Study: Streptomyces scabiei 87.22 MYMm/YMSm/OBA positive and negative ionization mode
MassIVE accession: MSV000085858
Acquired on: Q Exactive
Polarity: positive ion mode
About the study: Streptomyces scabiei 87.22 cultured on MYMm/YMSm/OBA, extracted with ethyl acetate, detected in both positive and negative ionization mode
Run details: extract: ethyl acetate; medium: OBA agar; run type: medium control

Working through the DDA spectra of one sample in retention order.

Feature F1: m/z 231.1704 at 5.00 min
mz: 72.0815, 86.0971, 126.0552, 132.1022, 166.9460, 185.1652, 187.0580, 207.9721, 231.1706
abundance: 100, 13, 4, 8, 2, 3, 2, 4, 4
Ion C11H23N2O3+, likely [M+H]+ of C11H22N2O3; structure open. Class: Carboxylic acids and derivatives.
Ranked candidates for C11H22N2O3 [M+H]+: Valylleucine, CC(C)CC(NC(=O)C(N)C(C)C)C(=O)O 0.08 | ValylIsoleucine, CCC(C)C(NC(=O)C(N)C(C)C)C(=O)O 0.05 | something else 0.87
Assigned peaks: m/z 231.1706 C11H23N2O3+ precursor | m/z 132.1022 C6H14NO2+ (C5H9NO lost) | m/z 86.0971 C5H12N+ | m/z 72.0815 C4H10N+

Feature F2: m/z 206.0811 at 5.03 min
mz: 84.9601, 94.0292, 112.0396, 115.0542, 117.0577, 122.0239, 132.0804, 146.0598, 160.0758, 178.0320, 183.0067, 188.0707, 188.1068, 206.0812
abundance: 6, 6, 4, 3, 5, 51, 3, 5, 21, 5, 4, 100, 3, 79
Ion C11H12NO3+, likely [M+H]+ of C11H11NO3; structure open.
Ranked candidates for C11H11NO3 [M+H]+: C#CCCC(=O)Nc1c(O)cccc1O (in silico) 0.14 | 3-[(4-hydroxyanilino)methylidene]oxolan-2-one, O=C1OCCC1=CNc1ccc(O)cc1 0.05 | something else 0.81
Assigned peaks: m/z 206.0812 C11H12NO3+ precursor | m/z 188.0707 C11H10NO2+ (H2O lost) | m/z 160.0758 C10H10NO+ (CH2O2 lost) | m/z 146.0598 C9H8NO+ (C2H4O2 lost) | m/z 122.0239 C6H4NO2+ (C5H8O lost) | m/z 112.0396 C5H6NO2+ (C6H6O lost) | m/z 94.0292 C5H4NO+

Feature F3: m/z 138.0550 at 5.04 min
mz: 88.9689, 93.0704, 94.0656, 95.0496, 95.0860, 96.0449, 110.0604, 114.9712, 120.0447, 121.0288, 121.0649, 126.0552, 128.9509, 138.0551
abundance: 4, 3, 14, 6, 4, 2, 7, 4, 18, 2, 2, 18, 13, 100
The ion is C7H8NO2+.
Assigned peaks: m/z 138.0551 C7H8NO2+ precursor | m/z 121.0288 C7H5O2+ (NH3 lost) | m/z 120.0447 C7H6NO+ (H2O lost) | m/z 110.0604 C6H8NO+ (CO lost) | m/z 96.0449 C5H6NO+ (C2H2O lost) | m/z 95.0496 C6H7O+ (HNCO lost) | m/z 94.0656 C6H8N+ (CO2 lost)

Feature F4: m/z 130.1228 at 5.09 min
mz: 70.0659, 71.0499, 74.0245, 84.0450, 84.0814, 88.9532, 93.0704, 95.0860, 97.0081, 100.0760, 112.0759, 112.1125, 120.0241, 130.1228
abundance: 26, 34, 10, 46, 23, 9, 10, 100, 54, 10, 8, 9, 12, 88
The ion is C7H16NO+.
Assigned peaks: m/z 130.1228 C7H16NO+ precursor | m/z 112.1125 C7H14N+ (H2O lost) | m/z 100.0760 C5H10NO+ (C2H6 lost) | m/z 95.0860 C7H11+ (H2O + NH3 lost) | m/z 84.0814 C5H10N+ (C2H6O lost) | m/z 71.0499 C4H7O+ (C3H9N lost) | m/z 70.0659 C4H8N+ (C3H8O lost)

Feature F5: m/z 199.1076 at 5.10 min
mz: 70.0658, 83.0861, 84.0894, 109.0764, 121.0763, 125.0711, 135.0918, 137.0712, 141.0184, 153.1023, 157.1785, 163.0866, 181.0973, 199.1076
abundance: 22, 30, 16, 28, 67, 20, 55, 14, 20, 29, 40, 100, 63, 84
Ion C9H15N2O3+, likely [M+H]+ of C9H14N2O3; structure open. Class: Diazines.
Ranked candidates for C9H14N2O3 [M+H]+: 2-Methyl-3-(2',3',4'-trihydroxybutyl)pyrazine, Cc1nccnc1CC(O)C(O)CO 0.26 | 4-(6-methylpyrazin-2-yl)butane-1,2,3-triol, Cc1cncc(CC(O)C(O)CO)n1 0.22 | something else 0.52
Assigned peaks: m/z 199.1076 C9H15N2O3+ precursor | m/z 181.0973 C9H13N2O2+ (H2O lost) | m/z 163.0866 C9H11N2O+ (2 H2O lost) | m/z 153.1023 C8H13N2O+ (CH2O2 lost) | m/z 137.0712 C7H9N2O+ (C2H6O2 lost) | m/z 135.0918 C8H11N2+ (CH2O2 + H2O lost) | m/z 125.0711 C6H9N2O+ (C3H6O2 lost) | m/z 121.0763 C7H9N2+ (C2H6O3 lost) | m/z 109.0764 C6H9N2+ (C3H6O3 lost) | m/z 83.0861 C6H11+ | m/z 70.0658 C4H8N+

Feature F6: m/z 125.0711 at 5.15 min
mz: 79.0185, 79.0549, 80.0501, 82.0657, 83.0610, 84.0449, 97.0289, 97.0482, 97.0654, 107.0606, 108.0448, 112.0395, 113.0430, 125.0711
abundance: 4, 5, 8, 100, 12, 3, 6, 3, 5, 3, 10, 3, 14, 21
The ion is C6H9N2O+.
Assigned peaks: m/z 125.0711 C6H9N2O+ precursor | m/z 108.0448 C6H6NO+ (NH3 lost) | m/z 83.0610 C4H7N2+ (C2H2O lost) | m/z 82.0657 C5H8N+ (HNCO lost) | m/z 80.0501 C5H6N+ (CH3NO lost) | m/z 79.0185 C5H3O+ (CH6N2 lost)

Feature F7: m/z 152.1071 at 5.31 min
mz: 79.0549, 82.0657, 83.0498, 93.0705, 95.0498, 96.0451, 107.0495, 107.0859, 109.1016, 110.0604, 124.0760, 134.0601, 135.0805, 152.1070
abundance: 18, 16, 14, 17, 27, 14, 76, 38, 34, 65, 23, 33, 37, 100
The ion is C9H14NO+.
Assigned peaks: m/z 152.1070 C9H14NO+ precursor | m/z 135.0805 C9H11O+ (NH3 lost) | m/z 124.0760 C7H10NO+ (C2H4 lost) | m/z 110.0604 C6H8NO+ (C3H6 lost) | m/z 109.1016 C8H13+ (HNCO lost) | m/z 107.0859 C8H11+ (CH3NO lost) | m/z 107.0495 C7H7O+ (C2H7N lost) | m/z 96.0451 C5H6NO+ (C4H8 lost) | m/z 95.0498 C6H7O+ (C3H7N lost) | m/z 93.0705 C7H9+ (C2H5NO lost) | m/z 83.0498 C5H7O+ (C4H7N lost) | m/z 82.0657 C5H8N+ (C4H6O lost) | m/z 79.0549 C6H7+ (C3H7NO lost)

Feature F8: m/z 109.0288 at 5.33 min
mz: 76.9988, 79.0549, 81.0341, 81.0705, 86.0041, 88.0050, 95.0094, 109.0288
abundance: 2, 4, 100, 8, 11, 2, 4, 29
The ion is C6H5O2+.
Assigned peaks: m/z 109.0288 C6H5O2+ precursor | m/z 81.0341 C5H5O+ (CO lost)

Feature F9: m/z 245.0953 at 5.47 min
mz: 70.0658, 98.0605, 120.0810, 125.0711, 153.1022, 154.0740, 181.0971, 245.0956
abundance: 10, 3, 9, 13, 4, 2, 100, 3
The ion is C10H17N2O3S+. Class: Carboxylic acids and derivatives.
Assigned peaks: m/z 245.0956 C10H17N2O3S+ precursor | m/z 181.0971 C9H13N2O2+ (CH4OS lost) | m/z 125.0711 C6H9N2O+ | m/z 120.0810 C8H10N+ | m/z 70.0658 C4H8N+

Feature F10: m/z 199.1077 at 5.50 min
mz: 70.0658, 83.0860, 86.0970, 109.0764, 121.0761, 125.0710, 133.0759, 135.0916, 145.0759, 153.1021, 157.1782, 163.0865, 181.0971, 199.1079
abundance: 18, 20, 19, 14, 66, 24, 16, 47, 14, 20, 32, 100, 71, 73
Ion C9H15N2O3+, likely [M+H]+ of C9H14N2O3; structure open. Class: Diazines.
Ranked candidates for C9H14N2O3 [M+H]+: 2-Methyl-3-(2',3',4'-trihydroxybutyl)pyrazine, Cc1nccnc1CC(O)C(O)CO 0.26 | 4-(6-methylpyrazin-2-yl)butane-1,2,3-triol, Cc1cncc(CC(O)C(O)CO)n1 0.22 | something else 0.52
Assigned peaks: m/z 199.1079 C9H15N2O3+ precursor | m/z 181.0971 C9H13N2O2+ (H2O lost) | m/z 163.0865 C9H11N2O+ (2 H2O lost) | m/z 153.1021 C8H13N2O+ (CH2O2 lost) | m/z 145.0759 C9H9N2+ (3 H2O lost) | m/z 135.0916 C8H11N2+ (CH2O2 + H2O lost) | m/z 133.0759 C8H9N2+ (CH6O3 lost) | m/z 125.0710 C6H9N2O+ (C3H6O2 lost) | m/z 121.0761 C7H9N2+ (C2H6O3 lost) | m/z 109.0764 C6H9N2+ (C3H6O3 lost) | m/z 86.0970 C5H12N+ | m/z 83.0860 C6H11+ | m/z 70.0658 C4H8N+

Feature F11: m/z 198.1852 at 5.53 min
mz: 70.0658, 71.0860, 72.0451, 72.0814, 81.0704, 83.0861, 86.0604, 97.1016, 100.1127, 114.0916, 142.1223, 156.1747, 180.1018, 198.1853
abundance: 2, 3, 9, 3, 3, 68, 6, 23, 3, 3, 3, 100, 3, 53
Ion C12H24NO+, likely [M+H]+ of C12H23NO; structure open.
Assigned peaks: m/z 198.1853 C12H24NO+ precursor | m/z 156.1747 C10H22N+ (C2H2O lost) | m/z 97.1016 C7H13+ | m/z 86.0604 C4H8NO+ | m/z 83.0861 C6H11+ | m/z 72.0451 C3H6NO+

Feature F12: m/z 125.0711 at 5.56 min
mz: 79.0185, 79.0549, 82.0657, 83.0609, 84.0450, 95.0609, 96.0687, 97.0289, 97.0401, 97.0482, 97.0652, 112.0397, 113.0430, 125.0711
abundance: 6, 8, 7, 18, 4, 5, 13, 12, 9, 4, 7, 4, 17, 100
The ion is C6H9N2O+.
Ranked candidates for C6H8N2O [M+H]+: Cn1cnc(CC=O)c1 0.12 | something else 0.88
Assigned peaks: m/z 125.0711 C6H9N2O+ precursor | m/z 97.0401 C4H5N2O+ (C2H4 lost) | m/z 95.0609 C5H7N2+ (CH2O lost) | m/z 84.0450 C4H6NO+ (C2H3N lost) | m/z 83.0609 C4H7N2+ (C2H2O lost) | m/z 82.0657 C5H8N+ (HNCO lost) | m/z 79.0185 C5H3O+ (CH6N2 lost)

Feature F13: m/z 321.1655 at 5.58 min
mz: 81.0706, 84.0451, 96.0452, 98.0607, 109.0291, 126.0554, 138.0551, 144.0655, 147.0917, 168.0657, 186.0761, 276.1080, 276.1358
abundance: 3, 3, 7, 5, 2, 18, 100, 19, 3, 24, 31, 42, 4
The ion is C13H25N2O7+. Class: Organooxygen compounds.
Assigned peaks: m/z 276.1080 C11H18NO7+ (C2H7N lost) | m/z 186.0761 C8H12NO4+ | m/z 168.0657 C8H10NO3+ | m/z 144.0655 C6H10NO3+ | m/z 138.0551 C7H8NO2+ | m/z 126.0554 C6H8NO2+ | m/z 98.0607 C5H8NO+ | m/z 96.0452 C5H6NO+

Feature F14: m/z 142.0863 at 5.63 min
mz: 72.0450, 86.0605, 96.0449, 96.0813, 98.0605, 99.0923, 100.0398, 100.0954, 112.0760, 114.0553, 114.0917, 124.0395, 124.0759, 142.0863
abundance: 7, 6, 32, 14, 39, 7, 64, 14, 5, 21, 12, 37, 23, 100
The ion is C7H12NO2+.
Assigned peaks: m/z 142.0863 C7H12NO2+ precursor | m/z 124.0759 C7H10NO+ (H2O lost) | m/z 114.0917 C6H12NO+ (CO lost) | m/z 114.0553 C5H8NO2+ (C2H4 lost) | m/z 112.0760 C6H10NO+ (CH2O lost) | m/z 100.0398 C4H6NO2+ (C3H6 lost) | m/z 98.0605 C5H8NO+ (C2H4O lost) | m/z 96.0813 C6H10N+ (CH2O2 lost) | m/z 96.0449 C5H6NO+ (C2H6O lost) | m/z 86.0605 C4H8NO+ (C3H4O lost) | m/z 72.0450 C3H6NO+ (C4H6O lost)

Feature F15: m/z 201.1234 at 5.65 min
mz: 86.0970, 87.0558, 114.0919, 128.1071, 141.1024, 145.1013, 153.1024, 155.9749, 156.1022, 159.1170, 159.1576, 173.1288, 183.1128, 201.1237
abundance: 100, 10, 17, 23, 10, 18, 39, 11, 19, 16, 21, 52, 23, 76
Ion C9H17N2O3+, likely [M+H]+ of C9H16N2O3; structure open. Class: Carboxylic acids and derivatives.
Ranked candidates for C9H16N2O3 [M+H]+: CC(C)CC1N=C(O)C(CO)N=C1O 0.30 | Cyclo-(Ile-Ser), CCC(C)C1NC(=O)C(CO)NC1=O 0.26 | something else 0.44
Assigned peaks: m/z 201.1237 C9H17N2O3+ precursor | m/z 183.1128 C9H15N2O2+ (H2O lost) | m/z 173.1288 C8H17N2O2+ (CO lost) | m/z 156.1022 C8H14NO2+ (CH3NO lost) | m/z 153.1024 C8H13N2O+ (CH4O2 lost) | m/z 141.1024 C7H13N2O+ (C2H4O2 lost) | m/z 128.1071 C7H14NO+ (C2H3NO2 lost) | m/z 114.0919 C6H12NO+ (C3H5NO2 lost) | m/z 87.0558 C3H7N2O+ | m/z 86.0970 C5H12N+

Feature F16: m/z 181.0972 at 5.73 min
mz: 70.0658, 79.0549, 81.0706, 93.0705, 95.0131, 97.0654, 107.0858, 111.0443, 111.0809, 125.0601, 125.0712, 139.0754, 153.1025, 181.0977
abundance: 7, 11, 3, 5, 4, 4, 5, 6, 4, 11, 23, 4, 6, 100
The ion is C9H13N2O2+.
Assigned peaks: m/z 181.0977 C9H13N2O2+ precursor | m/z 153.1025 C8H13N2O+ (CO lost) | m/z 139.0754 C8H11O2+ (CH2N2 lost) | m/z 125.0712 C6H9N2O+ (C3H4O lost) | m/z 125.0601 C7H9O2+ (C2H4N2 lost) | m/z 111.0809 C7H11O+ (C2H2N2O lost) | m/z 111.0443 C6H7O2+ (C3H6N2 lost) | m/z 107.0858 C8H11+ (CH2N2O2 lost) | m/z 97.0654 C6H9O+ (C3H4N2O lost) | m/z 95.0131 C5H3O2+ (C4H10N2 lost) | m/z 93.0705 C7H9+ (C2H4N2O2 lost) | m/z 81.0706 C6H9+ | m/z 79.0549 C6H7+ | m/z 70.0658 C4H8N+

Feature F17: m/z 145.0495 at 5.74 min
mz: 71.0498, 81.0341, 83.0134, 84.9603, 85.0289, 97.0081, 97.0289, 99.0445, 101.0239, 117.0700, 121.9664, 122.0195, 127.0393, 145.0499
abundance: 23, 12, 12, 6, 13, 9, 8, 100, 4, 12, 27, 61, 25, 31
The ion is C6H9O4+.
Assigned peaks: m/z 145.0499 C6H9O4+ precursor | m/z 127.0393 C6H7O3+ (H2O lost) | m/z 101.0239 C4H5O3+ (C2H4O lost) | m/z 99.0445 C5H7O2+ (CH2O2 lost) | m/z 97.0289 C5H5O2+ (CH4O2 lost) | m/z 85.0289 C4H5O2+ (C2H4O2 lost) | m/z 83.0134 C4H3O2+ (C2H6O2 lost) | m/z 81.0341 C5H5O+ (CH2O2 + H2O lost) | m/z 71.0498 C4H7O+ (C2H2O3 lost)

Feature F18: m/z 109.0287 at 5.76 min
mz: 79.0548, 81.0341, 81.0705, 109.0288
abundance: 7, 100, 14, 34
The ion is C6H5O2+.
Ranked candidates: 1,4-benzoquinone, O=C1C=CC(=O)C=C1 as [M+H]+ 0.23 | 1,2-Benzoquinone, O=C1C=CC=CC1=O as [M+H]+ 0.15 | 5-Hydroxymethyl-2-furancarboxaldehyde, O=Cc1ccc(CO)o1 as [M+H-H2O]+ 0.14 | Pyrogallol, Oc1cccc(O)c1O as [M+H-H2O]+ 0.04 | Hydroxyquinol, Oc1ccc(O)c(O)c1 as [M+H-H2O]+ 0.03 | something else 0.41
Assigned peaks: m/z 109.0288 C6H5O2+ precursor | m/z 81.0341 C5H5O+ (CO lost)

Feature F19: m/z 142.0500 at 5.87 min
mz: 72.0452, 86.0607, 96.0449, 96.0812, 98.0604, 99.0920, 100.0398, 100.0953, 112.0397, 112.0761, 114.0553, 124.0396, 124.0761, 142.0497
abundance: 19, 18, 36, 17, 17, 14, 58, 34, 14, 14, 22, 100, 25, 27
The ion is C6H8NO3+.
Assigned peaks: m/z 142.0497 C6H8NO3+ precursor | m/z 124.0396 C6H6NO2+ (H2O lost) | m/z 114.0553 C5H8NO2+ (CO lost) | m/z 112.0397 C5H6NO2+ (CH2O lost) | m/z 100.0398 C4H6NO2+ (C2H2O lost) | m/z 98.0604 C5H8NO+ (CO2 lost) | m/z 96.0449 C5H6NO+ (CH2O2 lost) | m/z 86.0607 C4H8NO+ (C2O2 lost) | m/z 72.0452 C3H6NO+ (C3H2O2 lost)

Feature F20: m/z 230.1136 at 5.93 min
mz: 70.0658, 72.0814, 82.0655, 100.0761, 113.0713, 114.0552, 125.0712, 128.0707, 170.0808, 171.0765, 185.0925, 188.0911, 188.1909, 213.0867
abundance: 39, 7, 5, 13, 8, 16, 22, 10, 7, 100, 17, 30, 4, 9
The ion is C9H16N3O4+. Class: Carboxylic acids and derivatives.
Assigned peaks: m/z 213.0867 C9H13N2O4+ (NH3 lost) | m/z 185.0925 C8H13N2O3+ (CH3NO lost) | m/z 171.0765 C7H11N2O3+ (C2H5NO lost) | m/z 170.0808 C8H12NO3+ (CH4N2O lost) | m/z 128.0707 C6H10NO2+ | m/z 125.0712 C6H9N2O+ | m/z 114.0552 C5H8NO2+ | m/z 113.0713 C5H9N2O+ | m/z 100.0761 C5H10NO+ | m/z 82.0655 C5H8N+ | m/z 72.0814 C4H10N+ | m/z 70.0658 C4H8N+

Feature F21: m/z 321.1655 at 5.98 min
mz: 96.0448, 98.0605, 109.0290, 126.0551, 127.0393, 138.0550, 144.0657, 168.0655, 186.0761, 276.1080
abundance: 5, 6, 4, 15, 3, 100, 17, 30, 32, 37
The ion is C13H25N2O7+. Class: Organooxygen compounds.
Assigned peaks: m/z 276.1080 C11H18NO7+ (C2H7N lost) | m/z 186.0761 C8H12NO4+ | m/z 168.0655 C8H10NO3+ | m/z 144.0657 C6H10NO3+ | m/z 138.0550 C7H8NO2+ | m/z 126.0551 C6H8NO2+ | m/z 98.0605 C5H8NO+ | m/z 96.0448 C5H6NO+

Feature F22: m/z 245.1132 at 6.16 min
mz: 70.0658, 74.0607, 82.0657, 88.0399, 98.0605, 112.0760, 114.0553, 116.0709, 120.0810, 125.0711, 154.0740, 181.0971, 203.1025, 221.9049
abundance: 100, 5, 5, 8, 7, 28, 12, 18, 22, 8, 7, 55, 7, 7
Ion C10H17N2O5+, likely [M+H]+ of C10H16N2O5; structure open. Class: Carboxylic acids and derivatives.
Ranked candidates for C10H16N2O5 [M+H]+: CC(=O)N1CCCC1C(=O)NC(CO)C(=O)O (in silico) 0.09 | Prolylglutamic acid, O=C(O)CCC(NC(=O)C1CCCN1)C(=O)O 0.03 | something else 0.88
Assigned peaks: m/z 203.1025 C8H15N2O4+ (C2H2O lost) | m/z 181.0971 C9H13N2O2+ (CH2O2 + H2O lost) | m/z 125.0711 C6H9N2O+ | m/z 120.0810 C8H10N+ | m/z 116.0709 C5H10NO2+ | m/z 114.0553 C5H8NO2+ | m/z 112.0760 C6H10NO+ | m/z 98.0605 C5H8NO+ | m/z 88.0399 C3H6NO2+ | m/z 82.0657 C5H8N+ | m/z 74.0607 C3H8NO+ | m/z 70.0658 C4H8N+

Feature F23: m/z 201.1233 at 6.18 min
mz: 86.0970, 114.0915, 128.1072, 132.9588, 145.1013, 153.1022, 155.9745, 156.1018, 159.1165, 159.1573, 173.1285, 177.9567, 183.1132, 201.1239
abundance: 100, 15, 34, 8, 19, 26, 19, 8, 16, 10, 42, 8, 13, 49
Ion C9H17N2O3+, likely [M+H]+ of C9H16N2O3; structure open. Class: Carboxylic acids and derivatives.
Ranked candidates for C9H16N2O3 [M+H]+: CC(C)CC1N=C(O)C(CO)N=C1O 0.30 | Cyclo-(Ile-Ser), CCC(C)C1NC(=O)C(CO)NC1=O 0.26 | something else 0.44
Assigned peaks: m/z 201.1239 C9H17N2O3+ precursor | m/z 183.1132 C9H15N2O2+ (H2O lost) | m/z 173.1285 C8H17N2O2+ (CO lost) | m/z 156.1018 C8H14NO2+ (CH3NO lost) | m/z 153.1022 C8H13N2O+ (CH4O2 lost) | m/z 128.1072 C7H14NO+ (C2H3NO2 lost) | m/z 114.0915 C6H12NO+ (C3H5NO2 lost) | m/z 86.0970 C5H12N+

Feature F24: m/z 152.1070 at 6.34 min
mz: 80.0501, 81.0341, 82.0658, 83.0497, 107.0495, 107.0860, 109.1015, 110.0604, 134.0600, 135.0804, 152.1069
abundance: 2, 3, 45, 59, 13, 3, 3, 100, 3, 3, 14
The ion is C9H14NO+.
Assigned peaks: m/z 152.1069 C9H14NO+ precursor | m/z 110.0604 C6H8NO+ (C3H6 lost) | m/z 107.0495 C7H7O+ (C2H7N lost) | m/z 83.0497 C5H7O+ (C4H7N lost) | m/z 82.0658 C5H8N+ (C4H6O lost)

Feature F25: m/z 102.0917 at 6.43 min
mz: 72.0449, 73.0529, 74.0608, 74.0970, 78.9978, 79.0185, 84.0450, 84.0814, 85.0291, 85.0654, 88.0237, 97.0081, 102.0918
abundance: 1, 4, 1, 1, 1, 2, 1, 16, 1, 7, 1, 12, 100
The ion is C5H12NO+.
Assigned peaks: m/z 102.0918 C5H12NO+ precursor | m/z 85.0654 C5H9O+ (NH3 lost) | m/z 84.0814 C5H10N+ (H2O lost) | m/z 74.0608 C3H8NO+ (C2H4 lost) | m/z 72.0449 C3H6NO+ (C2H6 lost)

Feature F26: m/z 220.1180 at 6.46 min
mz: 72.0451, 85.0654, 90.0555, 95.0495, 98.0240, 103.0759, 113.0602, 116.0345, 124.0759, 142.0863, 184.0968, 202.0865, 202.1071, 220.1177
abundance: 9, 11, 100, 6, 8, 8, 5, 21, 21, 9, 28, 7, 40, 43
Neutral formula C9H17NO5 ([M+H]+); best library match pantothenic acid, SMILES OC(=O)CCNC(=O)C(O)C(C)(C)CO. (Organooxygen compounds).
Assigned peaks: m/z 220.1177 C9H18NO5+ precursor | m/z 202.1071 C9H16NO4+ (H2O lost) | m/z 184.0968 C9H14NO3+ (2 H2O lost) | m/z 142.0863 C7H12NO2+ (C2H6O3 lost) | m/z 124.0759 C7H10NO+ (C2H8O4 lost) | m/z 116.0345 C4H6NO3+ | m/z 113.0602 C6H9O2+ | m/z 103.0759 C5H11O2+ | m/z 98.0240 C4H4NO2+ | m/z 95.0495 C6H7O+ | m/z 90.0555 C3H8NO2+ | m/z 85.0654 C5H9O+ | m/z 72.0451 C3H6NO+

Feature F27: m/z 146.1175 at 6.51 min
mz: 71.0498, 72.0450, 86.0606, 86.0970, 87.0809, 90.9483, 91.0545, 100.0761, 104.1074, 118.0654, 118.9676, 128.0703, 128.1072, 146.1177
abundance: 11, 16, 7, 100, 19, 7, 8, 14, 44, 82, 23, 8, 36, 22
The ion is C7H16NO2+.
Assigned peaks: m/z 146.1177 C7H16NO2+ precursor | m/z 128.1072 C7H14NO+ (H2O lost) | m/z 104.1074 C5H14NO+ (C2H2O lost) | m/z 100.0761 C5H10NO+ (C2H6O lost) | m/z 87.0809 C5H11O+ (C2H5NO lost) | m/z 86.0970 C5H12N+ (C2H4O2 lost) | m/z 86.0606 C4H8NO+ (C3H8O lost) | m/z 72.0450 C3H6NO+ (C4H10O lost) | m/z 71.0498 C4H7O+ (C3H9NO lost)

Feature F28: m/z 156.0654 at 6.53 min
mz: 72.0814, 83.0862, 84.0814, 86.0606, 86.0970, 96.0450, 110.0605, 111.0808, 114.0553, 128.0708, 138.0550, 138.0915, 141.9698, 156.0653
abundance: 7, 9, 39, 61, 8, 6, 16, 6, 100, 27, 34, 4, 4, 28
Best ion formula, uncertain: C7H10NO3+. Another ion of the same compound would help confirm this.
Assigned peaks: m/z 156.0653 C7H10NO3+ precursor | m/z 138.0550 C7H8NO2+ (H2O lost) | m/z 128.0708 C6H10NO2+ (CO lost) | m/z 114.0553 C5H8NO2+ (C2H2O lost) | m/z 110.0605 C6H8NO+ (CH2O2 lost) | m/z 96.0450 C5H6NO+ (C2H4O2 lost) | m/z 86.0606 C4H8NO+ (C3H2O2 lost) | m/z 84.0814 C5H10N+ (C2O3 lost) | m/z 72.0814 C4H10N+ (C3O3 lost)

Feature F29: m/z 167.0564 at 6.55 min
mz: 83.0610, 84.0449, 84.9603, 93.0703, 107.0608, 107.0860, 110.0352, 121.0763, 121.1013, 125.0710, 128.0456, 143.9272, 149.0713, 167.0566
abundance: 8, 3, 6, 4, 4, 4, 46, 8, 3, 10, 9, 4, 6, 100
Ion C6H7N4O2+, likely [M+H]+ of C6H6N4O2; structure open.
Ranked candidates for C6H6N4O2 [M+H]+: 1-Methylxanthine, Cn1c(=O)[nH]c2nc[nH]c2c1=O 0.13 | 3-imino-5-methylpyrrolo[3,4-c]pyrazole-4,6-diol, Cn1c(O)c2c(c1O)C(=N)N=N2 0.03 | something else 0.84
Assigned peaks: m/z 167.0566 C6H7N4O2+ precursor | m/z 128.0456 C4H6N3O2+ (C2HN lost) | m/z 110.0352 C4H4N3O+ (C2H3NO lost) | m/z 84.0449 C4H6NO+ (C2HN3O lost) | m/z 83.0610 C4H7N2+ (C2N2O2 lost)

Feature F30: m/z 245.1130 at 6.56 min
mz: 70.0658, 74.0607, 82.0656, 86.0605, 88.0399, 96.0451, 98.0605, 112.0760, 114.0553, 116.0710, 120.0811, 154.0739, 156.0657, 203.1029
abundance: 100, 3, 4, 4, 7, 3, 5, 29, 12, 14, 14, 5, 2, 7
Ion C10H17N2O5+, likely [M+H]+ of C10H16N2O5; structure open. Class: Carboxylic acids and derivatives.
Ranked candidates for C10H16N2O5 [M+H]+: CC(=O)N1CCCC1C(=O)NC(CO)C(=O)O (in silico) 0.09 | Prolylglutamic acid, O=C(O)CCC(NC(=O)C1CCCN1)C(=O)O 0.03 | something else 0.88
Assigned peaks: m/z 203.1029 C8H15N2O4+ (C2H2O lost) | m/z 120.0811 C8H10N+ | m/z 116.0710 C5H10NO2+ | m/z 114.0553 C5H8NO2+ | m/z 112.0760 C6H10NO+ | m/z 98.0605 C5H8NO+ | m/z 88.0399 C3H6NO2+ | m/z 86.0605 C4H8NO+ | m/z 70.0658 C4H8N+

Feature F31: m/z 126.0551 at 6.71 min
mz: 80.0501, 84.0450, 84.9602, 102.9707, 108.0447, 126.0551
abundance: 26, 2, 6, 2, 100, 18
The ion is C6H8NO2+. Class: Phenols.
Assigned peaks: m/z 126.0551 C6H8NO2+ precursor | m/z 108.0447 C6H6NO+ (H2O lost) | m/z 80.0501 C5H6N+ (CH2O2 lost)

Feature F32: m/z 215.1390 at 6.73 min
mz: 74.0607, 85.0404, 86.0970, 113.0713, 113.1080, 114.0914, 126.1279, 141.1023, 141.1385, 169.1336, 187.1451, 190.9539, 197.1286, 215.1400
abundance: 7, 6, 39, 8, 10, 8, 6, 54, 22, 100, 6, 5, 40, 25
Ion C10H19N2O3+, likely [M+H]+ of C10H18N2O3; structure open.
Ranked candidates for C10H18N2O3 [M+H]+: CC(C)CC1NC(=O)C(C(C)O)NC1=O 0.23 | 3-butan-2-yl-6-(1-hydroxyethyl)piperazine-2,5-dione, CCC(C)C1NC(=O)C(C(C)O)NC1=O (in silico) 0.10 | CC(C)CC1NC(C(C)C(=O)O)NC1=O 0.03 | something else 0.64
Assigned peaks: m/z 215.1400 C10H19N2O3+ precursor | m/z 197.1286 C10H17N2O2+ (H2O lost) | m/z 187.1451 C9H19N2O2+ (CO lost) | m/z 169.1336 C9H17N2O+ (CH2O2 lost) | m/z 141.1385 C8H17N2+ (C2H2O3 lost) | m/z 141.1023 C7H13N2O+ (C3H6O2 lost) | m/z 126.1279 C8H16N+ (C2H3NO3 lost) | m/z 114.0914 C6H12NO+ | m/z 113.1080 C6H13N2+ | m/z 113.0713 C5H9N2O+ | m/z 86.0970 C5H12N+ | m/z 85.0404 C3H5N2O+ | m/z 74.0607 C3H8NO+

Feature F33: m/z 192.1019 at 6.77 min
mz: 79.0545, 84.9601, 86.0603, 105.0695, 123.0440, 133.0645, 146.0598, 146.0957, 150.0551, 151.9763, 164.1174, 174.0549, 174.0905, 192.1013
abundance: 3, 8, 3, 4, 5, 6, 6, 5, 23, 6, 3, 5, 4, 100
The ion is C11H14NO2+.
Assigned peaks: m/z 192.1013 C11H14NO2+ precursor | m/z 150.0551 C8H8NO2+ (C3H6 lost) | m/z 146.0598 C9H8NO+ (C2H6O lost) | m/z 133.0645 C9H9O+ (C2H5NO lost) | m/z 123.0440 C7H7O2+ (C4H7N lost) | m/z 105.0695 C8H9+ (C3H5NO2 lost) | m/z 86.0603 C4H8NO+ | m/z 79.0545 C6H7+
